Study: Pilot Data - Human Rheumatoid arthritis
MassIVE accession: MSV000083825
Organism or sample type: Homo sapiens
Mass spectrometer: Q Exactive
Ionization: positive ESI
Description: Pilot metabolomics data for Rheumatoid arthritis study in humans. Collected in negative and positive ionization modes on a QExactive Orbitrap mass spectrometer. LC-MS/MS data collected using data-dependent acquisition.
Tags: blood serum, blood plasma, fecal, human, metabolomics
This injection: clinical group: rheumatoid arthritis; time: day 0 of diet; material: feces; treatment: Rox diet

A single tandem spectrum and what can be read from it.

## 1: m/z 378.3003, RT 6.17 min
57.0705/14.6 C4H9+
62.8894/1.4
64.0162/1.9
71.0858/9.3 C5H11+
85.1013/5.8 C6H13+
110.0602/5.1 C6H8NO+
136.0393/34.1 C7H6NO2+
136.0776/1.7
153.0427/8.8 C7H7NO3+•
154.0500/32.3 C7H8NO3+
251.9670/1.8
284.8044/1.8
360.2906/9.5 C23H38NO2+ (loss of H2O)
378.3014/100.0 C23H40NO3+ precursor

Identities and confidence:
1 (378.3003): Composition C23H40NO3+; not identified further. Confidence 1.00.
